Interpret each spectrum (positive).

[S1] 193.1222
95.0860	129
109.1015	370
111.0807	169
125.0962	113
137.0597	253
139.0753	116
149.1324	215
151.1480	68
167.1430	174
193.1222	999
Ion formula C12H17O2+; adduct and structure open. Confidence 1.00. It comes off at 5.0 min.
Peak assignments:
  m/z 95.0860 C7H11+ (loss of C5H6O2)
  m/z 109.1015 C8H13+ (loss of C4H4O2)
  m/z 111.0807 C7H11O+ (loss of C5H6O)
  m/z 125.0962 C8H13O+ (loss of C4H4O)
  m/z 137.0597 C8H9O2+ (loss of C4H8)
  m/z 139.0753 C8H11O2+ (loss of C4H6)
  m/z 149.1324 C11H17+ (loss of CO2)
  m/z 193.1222 C12H17O2+ (precursor)

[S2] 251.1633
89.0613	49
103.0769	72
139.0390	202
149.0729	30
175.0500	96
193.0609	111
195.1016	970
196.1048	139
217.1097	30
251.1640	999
Ion C15H23O3+, likely [M+H]+ of C15H22O3; structure open. Confidence 0.95. It comes off at 5.4 min.
Candidates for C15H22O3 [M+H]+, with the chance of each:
  3,5-Di-Tert-Butyl-4-Hydroxybenzoic Acid, CC(C)(C)c1cc(C(=O)O)cc(C(C)(C)C)c1O, p=17%
  not listed, p=83%
Peak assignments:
  m/z 103.0769 C5H11O2+ (loss of C10H12O)
  m/z 139.0390 C7H7O3+ (loss of C8H16)
  m/z 195.1016 C11H15O3+ (loss of C4H8)
  m/z 251.1640 C15H23O3+ (precursor)

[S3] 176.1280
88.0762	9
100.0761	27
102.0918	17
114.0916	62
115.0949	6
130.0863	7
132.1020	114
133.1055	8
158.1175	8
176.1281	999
Ion formula C8H18NO3+; adduct and structure open. Confidence 1.00. It comes off at 0.3 min.
Peak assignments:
  m/z 88.0762 C4H10NO+ (loss of C4H8O2)
  m/z 100.0761 C5H10NO+ (loss of C3H8O2)
  m/z 102.0918 C5H12NO+ (loss of C3H6O2)
  m/z 114.0916 C6H12NO+ (loss of C2H6O2)
  m/z 130.0863 C6H12NO2+ (loss of C2H6O)
  m/z 132.1020 C6H14NO2+ (loss of C2H4O)
  m/z 158.1175 C8H16NO2+ (loss of H2O)
  m/z 176.1281 C8H18NO3+ (precursor)

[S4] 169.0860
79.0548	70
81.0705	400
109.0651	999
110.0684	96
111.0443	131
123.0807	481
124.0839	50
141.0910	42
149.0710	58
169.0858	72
Ion C9H13O3+, likely [M+H]+ of C9H12O3; structure open. Confidence 0.82. It comes off at 1.8 min.
Candidates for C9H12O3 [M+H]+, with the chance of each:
  3-methyl-2-(3-oxobutyl)-2H-furan-5-one, CC(=O)CCC1OC(=O)C=C1C, p=13%
  3,5-dimethyl-5-(2-oxopropyl)furan-2-one, CC(=O)CC1(C)C=C(C)C(=O)O1, p=5%
  CC(=O)CCC1=C(C)COC1=O (in silico), p=4%
  not listed, p=78%
Peak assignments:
  m/z 79.0548 C6H7+ (loss of C3H6O3)
  m/z 81.0705 C6H9+ (loss of C3H4O3)
  m/z 109.0651 C7H9O+ (loss of C2H4O2)
  m/z 111.0443 C6H7O2+ (loss of C3H6O)
  m/z 123.0807 C8H11O+ (loss of CH2O2)
  m/z 141.0910 C8H13O2+ (loss of CO)
  m/z 169.0858 C9H13O3+ (precursor)

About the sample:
Species: Homo sapiens
MS platform: Q Exactive
Study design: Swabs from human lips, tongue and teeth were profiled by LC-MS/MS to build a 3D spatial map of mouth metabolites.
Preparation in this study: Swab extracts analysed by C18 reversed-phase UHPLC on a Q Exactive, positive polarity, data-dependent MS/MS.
Method: C18 RP-UHPLC, Q Exactive, positive mode
Material: mouth swab
Data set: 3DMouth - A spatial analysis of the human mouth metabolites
Tags: Human, Swab, Mouth, Teeth
